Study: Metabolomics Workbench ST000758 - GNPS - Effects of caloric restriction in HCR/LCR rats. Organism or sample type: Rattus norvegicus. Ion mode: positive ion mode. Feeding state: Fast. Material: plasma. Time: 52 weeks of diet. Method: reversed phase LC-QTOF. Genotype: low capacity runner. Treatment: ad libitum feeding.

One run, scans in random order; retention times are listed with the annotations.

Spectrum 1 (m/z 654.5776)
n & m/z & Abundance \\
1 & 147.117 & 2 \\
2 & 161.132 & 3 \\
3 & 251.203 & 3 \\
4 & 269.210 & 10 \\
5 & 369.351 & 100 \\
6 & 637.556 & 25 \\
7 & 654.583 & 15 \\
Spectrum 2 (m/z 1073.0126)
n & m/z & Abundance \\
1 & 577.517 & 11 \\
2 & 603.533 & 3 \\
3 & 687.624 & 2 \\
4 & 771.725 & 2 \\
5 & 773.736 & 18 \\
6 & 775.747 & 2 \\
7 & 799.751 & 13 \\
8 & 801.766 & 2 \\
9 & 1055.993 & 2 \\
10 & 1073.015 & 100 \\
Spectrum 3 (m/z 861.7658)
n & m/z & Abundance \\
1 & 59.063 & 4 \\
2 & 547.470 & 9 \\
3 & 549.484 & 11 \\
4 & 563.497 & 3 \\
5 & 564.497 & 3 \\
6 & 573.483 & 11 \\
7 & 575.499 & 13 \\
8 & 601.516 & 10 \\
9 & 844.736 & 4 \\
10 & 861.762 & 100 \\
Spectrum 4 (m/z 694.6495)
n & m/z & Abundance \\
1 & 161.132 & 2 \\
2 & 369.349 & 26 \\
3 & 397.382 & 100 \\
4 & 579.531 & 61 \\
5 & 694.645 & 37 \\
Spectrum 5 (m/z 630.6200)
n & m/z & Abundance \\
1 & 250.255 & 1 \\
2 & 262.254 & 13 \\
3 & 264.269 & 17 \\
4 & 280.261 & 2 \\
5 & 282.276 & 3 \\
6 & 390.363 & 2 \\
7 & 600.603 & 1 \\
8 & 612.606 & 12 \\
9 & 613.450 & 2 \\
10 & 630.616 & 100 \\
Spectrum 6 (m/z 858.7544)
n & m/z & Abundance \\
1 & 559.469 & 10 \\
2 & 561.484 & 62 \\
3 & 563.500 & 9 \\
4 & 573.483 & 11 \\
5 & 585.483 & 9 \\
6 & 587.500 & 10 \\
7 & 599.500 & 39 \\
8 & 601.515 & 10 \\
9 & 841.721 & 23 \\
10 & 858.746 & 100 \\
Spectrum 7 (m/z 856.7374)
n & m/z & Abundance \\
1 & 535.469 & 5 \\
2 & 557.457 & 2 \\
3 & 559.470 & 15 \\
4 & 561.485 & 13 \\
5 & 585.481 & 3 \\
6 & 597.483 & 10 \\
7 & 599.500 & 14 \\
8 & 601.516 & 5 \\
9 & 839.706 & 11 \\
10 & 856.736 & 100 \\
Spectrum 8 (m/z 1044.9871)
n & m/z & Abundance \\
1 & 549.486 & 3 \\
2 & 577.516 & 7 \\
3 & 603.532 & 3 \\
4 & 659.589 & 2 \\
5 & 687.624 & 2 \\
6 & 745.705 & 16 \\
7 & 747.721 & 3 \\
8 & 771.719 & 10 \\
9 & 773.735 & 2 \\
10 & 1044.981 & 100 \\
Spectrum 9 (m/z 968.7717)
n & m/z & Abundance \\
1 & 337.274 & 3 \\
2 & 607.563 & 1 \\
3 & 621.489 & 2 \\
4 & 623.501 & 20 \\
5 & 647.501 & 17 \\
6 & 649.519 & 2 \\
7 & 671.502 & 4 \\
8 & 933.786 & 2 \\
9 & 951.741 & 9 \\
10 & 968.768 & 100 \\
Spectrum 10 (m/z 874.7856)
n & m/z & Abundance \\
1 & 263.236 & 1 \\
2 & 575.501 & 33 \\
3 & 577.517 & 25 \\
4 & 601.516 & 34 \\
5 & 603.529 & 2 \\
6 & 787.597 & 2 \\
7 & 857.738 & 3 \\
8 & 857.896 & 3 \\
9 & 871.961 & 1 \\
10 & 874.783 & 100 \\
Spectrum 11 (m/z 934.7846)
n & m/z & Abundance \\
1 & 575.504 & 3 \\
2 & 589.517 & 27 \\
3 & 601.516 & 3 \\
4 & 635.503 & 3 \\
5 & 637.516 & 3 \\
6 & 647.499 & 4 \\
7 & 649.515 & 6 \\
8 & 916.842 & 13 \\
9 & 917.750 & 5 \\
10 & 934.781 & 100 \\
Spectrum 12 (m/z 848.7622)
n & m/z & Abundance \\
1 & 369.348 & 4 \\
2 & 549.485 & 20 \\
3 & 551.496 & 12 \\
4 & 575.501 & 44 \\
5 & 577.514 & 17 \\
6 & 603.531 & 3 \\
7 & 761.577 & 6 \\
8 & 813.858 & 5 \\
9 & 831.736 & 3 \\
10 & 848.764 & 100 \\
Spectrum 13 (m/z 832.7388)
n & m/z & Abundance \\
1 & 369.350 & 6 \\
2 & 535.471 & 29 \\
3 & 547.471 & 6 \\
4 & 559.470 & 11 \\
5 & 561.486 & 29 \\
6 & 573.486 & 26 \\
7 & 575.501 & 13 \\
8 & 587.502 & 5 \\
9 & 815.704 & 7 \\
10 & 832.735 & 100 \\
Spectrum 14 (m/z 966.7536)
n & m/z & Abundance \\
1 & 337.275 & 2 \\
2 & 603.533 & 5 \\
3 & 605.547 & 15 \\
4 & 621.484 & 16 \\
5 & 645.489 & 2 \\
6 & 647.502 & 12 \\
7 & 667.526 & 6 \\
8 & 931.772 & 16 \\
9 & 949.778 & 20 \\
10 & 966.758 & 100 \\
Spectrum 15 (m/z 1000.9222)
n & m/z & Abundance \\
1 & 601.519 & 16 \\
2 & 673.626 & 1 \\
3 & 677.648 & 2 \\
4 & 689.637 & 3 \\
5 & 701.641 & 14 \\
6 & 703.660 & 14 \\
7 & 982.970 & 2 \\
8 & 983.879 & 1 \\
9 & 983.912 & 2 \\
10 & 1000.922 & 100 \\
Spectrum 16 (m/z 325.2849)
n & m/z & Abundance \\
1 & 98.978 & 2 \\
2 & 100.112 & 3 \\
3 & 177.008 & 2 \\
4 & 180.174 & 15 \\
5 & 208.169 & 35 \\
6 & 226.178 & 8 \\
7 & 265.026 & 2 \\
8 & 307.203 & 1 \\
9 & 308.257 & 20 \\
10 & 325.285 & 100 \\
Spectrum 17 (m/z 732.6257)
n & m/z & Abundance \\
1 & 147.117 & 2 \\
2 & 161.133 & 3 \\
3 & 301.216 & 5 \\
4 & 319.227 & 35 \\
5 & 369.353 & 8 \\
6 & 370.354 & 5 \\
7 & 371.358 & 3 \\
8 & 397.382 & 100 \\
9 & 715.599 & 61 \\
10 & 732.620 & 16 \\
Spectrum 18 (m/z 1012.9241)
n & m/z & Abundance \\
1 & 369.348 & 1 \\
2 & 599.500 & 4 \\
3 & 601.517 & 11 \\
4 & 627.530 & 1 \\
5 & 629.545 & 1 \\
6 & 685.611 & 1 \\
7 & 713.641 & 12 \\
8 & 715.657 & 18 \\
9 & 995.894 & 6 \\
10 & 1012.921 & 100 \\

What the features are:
1 (654.5776): Ion C43H76NO3+, likely [M+NH4]+ of C43H72O3; structure open. tR 9.54 min.
Fragment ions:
  654.583: precursor
  637.556: C43H73O3+ (loss of NH3)
  369.351: C27H45+
  269.210: C16H29O3+
2 (1073.0126): Best ion formula, uncertain: C69H134NO6+. tR 12.75 min.
Fragment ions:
  1073.015: precursor
  1055.993: C69H131O6+ (loss of NH3)
  801.766: C53H101O4+
  799.751: C53H99O4+
  773.736: C51H97O4+
  771.725: C51H95O4+
  687.624: C45H83O4+
  603.533: C39H71O4+
3 (861.7658): Composition C53H101N2O6+; not identified further. Another ion of the same compound would help confirm this. tR 10.18 min.
Fragment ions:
  861.762: precursor
  844.736: C53H98NO6+ (loss of NH3)
  575.499: C32H67N2O6+
  573.483: C32H65N2O6+
  564.497: C35H66NO4+
  563.497: C31H67N2O6+
4 (694.6495): SE 29:1/18:2, CCCCCC=CCC=CCCCCCCCC(=O)OC1CCC2(C)C(=CCC3C2CCC2(C)C(C(C)CCC(CC)C(C)C)CCC32)C1 or a close isomer (C47H80O2, [M+NH4]+). tR 11.04 min.
Structure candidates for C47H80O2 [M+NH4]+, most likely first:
  SE 29:1/18:2, CCCCCC=CCC=CCCCCCCCC(=O)OC1CCC2(C)C(=CCC3C2CCC2(C)C(C(C)CCC(CC)C(C)C)CCC32)C1, p=46%
  CCCCCC1CC1CC1CC1CCCCCCCC(=O)OC1CCC2(C)C(=CCC3C2CCC2(C)C(C(C)CCCC(C)C)CCC32)C1, p=9%
  something else, p=45%
Fragment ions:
  694.645: precursor
  397.382: C29H49+
  369.349: C27H45+
5 (630.6200): Level 3: Cer 42:2;O2 | C42H81NO3 | [M+H-H2O]+. Sum composition; the individual chains are not resolved. tR 9.63 min.
Fragment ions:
  630.616: precursor
  612.606: C42H78NO+ (loss of H2O)
  264.269: C18H34N+
  262.254: C18H32N+
  250.255: C17H32N+
6 (858.7544): Formula only (level 4): ion C54H100NO6+; adduct uncertain. tR 10.13 min.
Fragment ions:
  858.746: precursor
  599.500: C39H67O4+
  587.500: C38H67O4+
  563.500: C36H67O4+
  561.484: C36H65O4+
  559.469: C36H63O4+
7 (856.7374): Composition C54H98NO6+; not identified further. tR 9.97 min.
Fragment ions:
  856.736: precursor
  601.516: C39H69O4+
  599.500: C39H67O4+
  561.485: C36H65O4+
  559.470: C36H63O4+
  557.457: C36H61O4+
8 (1044.9871): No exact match. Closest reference: TG 60:2 ([M+NH4]+ 988.9267), shifted by +56.0626 (+C4H8). Formula C67H126O6, [M+NH4]+. The scaffold is a hypothesis. tR 12.32 min.
Fragment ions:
  1044.981: precursor
  773.735: C51H97O4+
  745.705: C49H93O4+
9 (968.7717): Lipid: TG 60:12 (C63H98O6, [M+NH4]+). Only the total of carbons and double bonds is known. tR 9.87 min.
Fragment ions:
  968.768: precursor
  951.741: C63H99O6+ (loss of NH3)
  671.502: C45H67O4+
  649.519: C43H69O4+
  647.501: C43H67O4+
  623.501: C41H67O4+
  621.489: C41H65O4+
  607.563: C39H75O4+
  337.274: C21H37O3+
10 (874.7856): Lipid: TG 52:3 (C55H100O6, [M+NH4]+). Only the total of carbons and double bonds is known. tR 11.50 min.
Fragment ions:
  874.783: precursor
  601.516: C39H69O4+
  577.517: C37H69O4+
  575.501: C37H67O4+
  263.236: C18H31O+
11 (934.7846): Level 3: TG 57:8 | C60H100O6 | [M+NH4]+. Only the total of carbons and double bonds is known. tR 10.20 min.
Fragment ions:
  934.781: precursor
  649.515: C43H69O4+
  637.516: C42H69O4+
  635.503: C42H67O4+
  601.516: C39H69O4+
  589.517: C38H69O4+
  575.504: C37H67O4+
12 (848.7622): Best ion formula, uncertain: C53H102NO6+. tR 11.21 min.
Fragment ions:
  848.764: precursor
  603.531: C39H71O4+
  575.501: C37H67O4+
  549.485: C35H65O4+
13 (832.7388): Composition C52H98NO6+; not identified further. tR 10.09 min.
Fragment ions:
  832.735: precursor
  587.502: C38H67O4+
  575.501: C37H67O4+
  573.486: C37H65O4+
  561.486: C36H65O4+
  559.470: C36H63O4+
  547.471: C35H63O4+
  535.471: C34H63O4+
  369.350: C27H45+
14 (966.7536): [M+NH4]+ of TG 60:13, C63H96O6 (rule-based lipid annotation). tR 9.73 min.
Fragment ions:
  966.758: precursor
  667.526: C43H71O5+
  647.502: C43H67O4+
  645.489: C43H65O4+
  621.484: C41H65O4+
  605.547: C39H73O4+
  603.533: C39H71O4+
  337.275: C21H37O3+
15 (1000.9222): Composition C64H122NO6+; not identified further. Likely class: Glycerolipids. Estimated probability 0.96. tR 11.60 min.
Fragment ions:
  1000.922: precursor
  703.660: C46H87O4+
  701.641: C46H85O4+
  689.637: C44H83NO4+•
  677.648: C44H85O4+
  601.519: C39H69O4+
16 (325.2849): Composition C19H37N2O2+; not identified further. Estimated probability 0.99. tR 18.52 min.
Fragment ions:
  325.285: precursor
  308.257: C19H34NO2+ (loss of NH3)
  208.169: C13H22NO+
  180.174: C12H22N+
  100.112: C6H14N+
17 (732.6257): Composition C47H83NNaO3+; not identified further. Another ion of the same compound would help confirm this. tR 9.72 min.
Fragment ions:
  732.620: precursor
  715.599: C47H80NaO3+ (loss of NH3)
  369.353: C27H45+
18 (1012.9241): Composition C65H122NO6+; not identified further. tR 11.42 min.
Fragment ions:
  1012.921: precursor
  715.657: C47H87O4+
  713.641: C47H85O4+
  685.611: C45H81O4+
  601.517: C39H69O4+
  599.500: C39H67O4+
